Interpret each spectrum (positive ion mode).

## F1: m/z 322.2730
very strong: 254.2101 [C15H28NO2+ loss of C5H8] / 322.2719 [C20H36NO2+ precursor]
strong: 69.0693 [C5H9+] / 118.0855 [C5H12NO2+] / 130.0855 [C6H12NO2+ loss of C14H24] / 184.1322 [C10H18NO2+ loss of C10H18] / 186.1478 [C10H20NO2+ loss of C10H16] / 198.1478 [C11H20NO2+ loss of C9H16] / 252.1945 [C15H26NO2+ loss of C5H10] / 262.1422
medium: 101.0589 [C5H9O2+] / 116.0698 [C5H10NO2+] / 166.1581 [C11H20N+ loss of C9H16O2] / 202.1216 / 218.1161 / 230.1160 / 290.1365
weak: 84.0801 / 124.0749 / 219.1387 / 248.1268 / 290.1007 / 304.1551
Annotation: Composition C20H36NO2+; not identified further. Confidence 1.00. Eluted at 408 s.

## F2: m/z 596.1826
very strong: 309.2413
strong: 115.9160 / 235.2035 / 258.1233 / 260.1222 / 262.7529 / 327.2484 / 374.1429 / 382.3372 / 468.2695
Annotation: No annotation. Eluted at 481 s.

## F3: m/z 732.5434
very strong: 59.0485 [C3H7O+] / 117.0901 [C6H13O2+]
strong: 175.1317 [C9H19O3+]
medium: 57.0329 [C3H5O+] / 99.0793 [C6H11O+] / 101.0955 [C6H13O+] / 115.0747 [C6H11O2+] / 145.0850 [C7H13O3+] / 233.1733 [C12H25O4+]
weak: 73.0645 / 83.0851 / 89.0591 / 117.0535 / 131.0693 / 133.0850 / 157.1210 / 184.0719
Annotation: C36H74O13, seen as [M+NH4]+; assigned to PPG (12), CC(O)COC(C)COC(C)COC(C)COC(C)COC(C)COC(C)COC(C)COC(C)COC(C)COC(C)COC(C)CO. Class: Organooxygen compounds. Confidence 0.93. Eluted at 540 s.
Chance of each structure for C36H74O13 [M+NH4]+: PPG (12), CC(O)COC(C)COC(C)COC(C)COC(C)COC(C)COC(C)COC(C)COC(C)COC(C)COC(C)COC(C)CO (93%); none of these (7%)

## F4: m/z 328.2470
very strong: 140.1056 [C8H14NO+ loss of C10H20O3] / 158.1163 [C8H16NO2+ loss of C10H18O2] / 176.1270 [C8H18NO3+ loss of C10H16O]
Annotation: Composition C18H34NO4+; not identified further. Confidence 1.00. Eluted at 406 s.

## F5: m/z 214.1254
very strong: 102.0000 [C3H4NOS+ loss of C8H16] / 214.1249 [C11H20NOS+ precursor]
medium: 71.0850 [C5H11+ from *CCCCC]
weak: 57.0694
Annotation: C11H19NOS, seen as [M+H]+; assigned to Octhilinone, CCCCCCCCn1sccc1=O. Confidence 0.97. Eluted at 497 s.
Chance of each structure for C11H19NOS [M+H]+: Octhilinone, CCCCCCCCn1sccc1=O (97%); none of these (3%)

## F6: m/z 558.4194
very strong: 59.0486 [C3H7O+] / 117.0900 [C6H13O2+]
strong: 175.1317 [C9H19O3+]
medium: 99.0801 [C6H11O+] / 115.0749 [C6H11O2+] / 117.0535 [C5H9O3+] / 131.0694 [C6H11O3+] / 321.1136 / 527.4343
weak: 50.0807 / 68.0840 / 93.1104 / 95.0840 / 105.8806 / 122.9538 / 291.0508 / 338.8674
Annotation: C27H56O10, seen as [M+NH4]+; assigned to PPG (9), CC(O)COC(C)COC(C)COC(C)COC(C)COC(C)COC(C)COC(C)COC(C)CO. Class: Organooxygen compounds. Confidence 0.93. Eluted at 465 s.
Chance of each structure for C27H56O10 [M+NH4]+: PPG (9), CC(O)COC(C)COC(C)COC(C)COC(C)COC(C)COC(C)COC(C)COC(C)CO (93%); none of these (7%)

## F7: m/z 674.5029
very strong: 59.0491 [C3H7O+] / 117.0901 [C6H13O2+]
strong: 145.0846 [C7H13O3+] / 175.1317 [C9H19O3+]
medium: 57.0334 [C3H5O+] / 73.0645 [C4H9O+] / 99.0802 [C6H11O+] / 101.0958 [C6H13O+] / 104.1064 / 115.0743 [C6H11O2+] / 117.0544 [C5H9O3+] / 124.1116 / 131.0702 [C6H11O3+] / 136.1116 / 210.1476 [C12H20NO2+] / 233.1733 [C12H25O4+] / 242.2706 / 508.3240 / 546.3825
Annotation: C33H68O12, seen as [M+NH4]+; assigned to PPG (11), CC(O)COC(C)COC(C)COC(C)COC(C)COC(C)COC(C)COC(C)COC(C)COC(C)COC(C)CO. Class: Organooxygen compounds. Confidence 0.90. Eluted at 523 s.
Chance of each structure for C33H68O12 [M+NH4]+: PPG (11), CC(O)COC(C)COC(C)COC(C)COC(C)COC(C)COC(C)COC(C)COC(C)COC(C)COC(C)CO (90%); none of these (10%)

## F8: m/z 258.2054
very strong: 226.1789 [C13H24NO2+ loss of CH4O]
strong: 163.1471 [C12H19+ loss of C2H9NO3]
medium: 173.1313 [C13H17+ loss of CH11NO3] / 180.1735 [C12H22N+ loss of C2H6O3] / 181.1577 [C12H21O+ loss of C2H7NO2] / 198.1842 [C12H24NO+ loss of C2H4O2] / 208.1683 [C13H22NO+ loss of CH6O2]
weak: 81.0693 / 191.1419 / 209.1525 / 213.1838 / 214.0404 / 227.1627 / 258.2032 [C14H28NO3+ precursor]
Annotation: Ion C14H28NO3+, likely [M+H]+ of C14H27NO3; structure open. Class: Fatty Acyls. Confidence 0.98. Eluted at 477 s.
Chance of each structure for C14H27NO3 [M+H]+: COC(=O)CCCCCCCCCCCC(N)=O (in silico) (8%); 14-amino-14-oxotetradecanoic acid, NC(=O)CCCCCCCCCCCCC(=O)O (in silico) (3%); none of these (89%)

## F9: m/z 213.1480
very strong: 195.1369 [C12H19O2+ loss of H2O]
strong: 213.1474 [C12H21O3+ precursor]
medium: 83.0849 [C6H11+ loss of C6H10O3] / 121.1004 [C9H13+ loss of C3H8O3] / 125.0589 [C7H9O2+ loss of C5H12O] / 129.0537 [C6H9O3+ loss of C6H12] / 139.0746 [C8H11O2+ loss of C4H10O] / 139.1109 [C9H15O+ loss of C3H6O2] / 149.1317 [C11H17+ loss of CH2O2 + H2O] / 167.1422 [C11H19O+ loss of CH2O2] / 177.1264 [C12H17O+ loss of 2 H2O]
weak: 69.0694 / 93.0692 / 95.0848 / 97.0641 / 97.1004 / 101.0225 / 107.0847 / 111.0797 / 111.1160 / 113.0591 / 123.0797 / 135.1160 / 137.0953 / 153.0901 / 153.1266 / 185.0948
Annotation: Ion C12H21O3+, likely [M+H]+ of C12H20O3; structure open. Confidence 0.92. Eluted at 453 s.
Chance of each structure for C12H20O3 [M+H]+: 5-hexyl-4-hydroxy-3,5-dimethylfuran-2-one, CCCCCCC1(C)OC(=O)C(C)=C1O (19%); Alkyldihydropyrone C, CCC(C)CCC1CC(O)=C(C)C(=O)O1 (8%); 2-heptyl-3-hydroxy-4-methyl-2H-furan-5-one, CCCCCCCC1OC(=O)C(C)=C1O (7%); Alkyldihydropyrone D, CC1=C(O)CC(CCCC(C)C)OC1=O (5%); CCCC(C)C1OC(=O)C(C)=C(O)C1C (in silico) (4%); none of these (57%)

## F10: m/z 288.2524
very strong: 88.0750 [C4H10NO+] / 227.1996 [C14H27O2+ loss of C2H7NO]
strong: 106.0856 [C4H12NO2+ loss of C12H22O] / 288.2529 [C16H34NO3+ precursor]
medium: 70.0646 [C4H8N+] / 228.2030
weak: 89.0782
Annotation: [M+H]+ of C16H33NO3: Lauryl diethanolamide, CCCCCCCCCCCC(=O)N(CCO)CCO, or an isomer much like it. Class: Fatty Acyls. Confidence 0.96. Eluted at 468 s.
Chance of each structure for C16H33NO3 [M+H]+: Lauryl diethanolamide, CCCCCCCCCCCC(=O)N(CCO)CCO (15%); none of these (85%)

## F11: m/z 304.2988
very strong: 304.2985 [C21H38N+ precursor]
medium: 91.0536 [C7H7+] / 212.2364 [C14H30N+ loss of C7H8]
weak: 213.2397
Annotation: [M]+ of C21H38N: Benzododecinium, CCCCCCCCCCCC[N+](C)(C)Cc1ccccc1, or an isomer much like it. Class: Benzene and substituted derivatives. Confidence 0.97. Eluted at 529 s.
Chance of each structure for C21H38N [M]+: Benzododecinium, CCCCCCCCCCCC[N+](C)(C)Cc1ccccc1 (97%); none of these (3%)

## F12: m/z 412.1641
very strong: 278.1270 [C17H16N3O+ from *Nc1ncc(-c2ccc(O)cc2)nc1Cc1ccccc1] / 412.1630 [C25H22N3O3+ precursor]
strong: 107.0483 [C7H7O+ hydroxybenzyl]
medium: 261.1003 [C17H13N2O+ from *c1ncc(-c2ccc(O)cc2)nc1Cc1ccccc1] / 279.1309 / 288.1113 [C18H14N3O+ loss of C7H8O2]
weak: 91.0536 [C7H7+ benzyl/tropylium] / 289.1154 / 394.1516 [C25H20N3O2+ loss of H2O]
Annotation: Level 2: Coelenteramide | C25H21N3O3 | [M+H]+ | n1c(-c2ccc(O)cc2)cnc(NC(=O)Cc2ccc(O)cc2)c1Cc1ccccc1. (Benzenoids / Benzene and substituted derivatives). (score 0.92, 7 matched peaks). Eluted at 412 s.

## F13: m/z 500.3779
very strong: 59.0486 [C3H7O+] / 117.0901 [C6H13O2+] / 131.0692 [C6H11O3+] / 482.3071
strong: 73.0645 [C4H9O+] / 117.0543 [C5H9O3+] / 145.0851 [C7H13O3+] / 175.1325 [C9H19O3+] / 212.1274 [C11H18NO3+]
Annotation: Composition C24H54NO9+; not identified further. Class: Organooxygen compounds. Confidence 0.98. Eluted at 426 s.

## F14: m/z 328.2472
very strong: 158.1166 [C8H16NO2+ loss of C10H18O2] / 176.1271 [C8H18NO3+ loss of C10H16O]
strong: 140.1062 [C8H14NO+ loss of C10H20O3] / 328.2465 [C18H34NO4+ precursor]
medium: 123.0796 [C8H11O+] / 135.1161 [C10H15+ loss of C8H19NO4] / 141.0901 / 159.1201 / 177.1306 / 310.2360 [C18H32NO3+ loss of H2O]
weak: 95.0848 / 98.0957 / 99.0797 / 141.1095 / 153.1266 / 311.2404
Annotation: C18H33NO4, [M+H]+, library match (level 2). SMILES CC(C)CC1NC(=O)CCCCCCCC(C)OC(=O)CC1O. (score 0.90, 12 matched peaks). Eluted at 470 s.

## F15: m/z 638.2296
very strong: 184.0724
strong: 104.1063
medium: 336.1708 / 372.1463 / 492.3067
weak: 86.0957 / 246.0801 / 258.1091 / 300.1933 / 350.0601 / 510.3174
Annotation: No confident match or formula. Eluted at 485 s.

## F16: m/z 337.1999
very strong: 235.1317 [C14H19O3+ loss of C5H10O2] / 337.1989 [C19H29O5+ precursor]
medium: 97.0277 [C5H5O2+] / 151.0746 [C9H11O2+ loss of C10H18O3] / 189.1264 [C13H17O+ loss of C6H12O4] / 207.1370 [C13H19O2+ loss of C6H10O3] / 305.1730 [C18H25O4+ loss of CH4O]
weak: 129.0539 [C6H9O3+] / 161.0949 / 179.1054 / 191.1422 / 209.1525 / 217.1212 / 231.0996 / 231.1356 / 236.1350 / 249.1099 [C14H17O4+ loss of C5H12O] / 259.1306 / 263.1242 / 281.1364 / 287.1626 [C18H23O3+ loss of CH6O2] / 305.1362 / 319.1887 [C19H27O4+ loss of H2O]
Annotation: Composition C19H29O5+; not identified further. Confidence 1.00. Eluted at 415 s.

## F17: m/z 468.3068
very strong: 184.0722 [C5H15NO4P+]
strong: 104.1062 [C5H14NO+]
medium: 450.2941 [C22H45NO6P+ loss of H2O] / 468.3097 [C22H47NO7P+ precursor]
weak: 455.9986 / 456.9959
Annotation: lysophosphatidylcholine; LPC 14:0; C22H46NO7P; [M+H]+. Eluted at 519 s.

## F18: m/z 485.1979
very strong: 295.1137 [C13H20NaO6+ loss of C8H14O5] / 299.1084 [C12H20NaO7+ loss of C9H14O4] / 381.1500 [C17H26NaO8+ loss of C4H8O3] / 485.1968 [C21H34NaO11+ precursor]
strong: 195.0617 [C8H12NaO4+] / 209.0773 [C9H14NaO4+] / 213.0722 [C8H14NaO5+] / 385.1448 [C16H26NaO9+ loss of C5H8O2]
medium: 281.0980 [C12H18NaO6+] / 296.1169 / 300.1117 / 382.1530 / 386.1486
weak: 196.0650 / 210.0804 / 214.0759
Annotation: Ion C21H34NaO11+, likely [M+Na]+ of C21H34O11; structure open. Class: Carboxylic acids and derivatives. Confidence 0.99. Eluted at 448 s.
Chance of each structure for C21H34O11 [M+Na]+: COC(=O)CC(C)OC(=O)CC(C)OC(=O)CC(C)OC(=O)CC(C)OC(=O)CC(C)O (in silico) (23%); none of these (77%)

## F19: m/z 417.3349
very strong: 273.2195 [C19H29O+ loss of C8H16O2]
strong: 255.2092 [C19H27+ loss of C8H18O3]
medium: 417.3367 [C27H45O3+ precursor]
weak: 115.0745 [C6H11O2+] / 147.1158 [C11H15+] / 285.2554 [C21H33+ loss of C6H12O3]
Annotation: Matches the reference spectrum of Tigogenin. Formula C27H44O3, ion [M+H]+, structure CC1CCC2(OC1)OC1CC3C4CCC5CC(O)CCC5(C)C4CCC3(C)C1C2C. (Lipids and lipid-like molecules > Prenol lipids). Eluted at 519 s.

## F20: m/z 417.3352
very strong: 273.2198 [C19H29O+ loss of C8H16O2]
strong: 255.2094 [C19H27+ loss of C8H18O3]
medium: 274.2232 / 417.3343 [C27H45O3+ precursor]
weak: 115.0746 [C6H11O2+] / 147.1160 [C11H15+] / 256.2128 / 285.2560 [C21H33+ loss of C6H12O3]
Annotation: Tigogenin, C27H44O3, [M+H]+, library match (level 2). SMILES C12C(CC3C4CCC5CC(O)CCC5(C)C4CCC31C)OC1(CCC(C)CO1)C2C. (Lipids and lipid-like molecules > Prenol lipids). Eluted at 507 s.

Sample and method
Source given for the study: environmental samples
Acquired on: LTQ Orbitrap Elite
Material: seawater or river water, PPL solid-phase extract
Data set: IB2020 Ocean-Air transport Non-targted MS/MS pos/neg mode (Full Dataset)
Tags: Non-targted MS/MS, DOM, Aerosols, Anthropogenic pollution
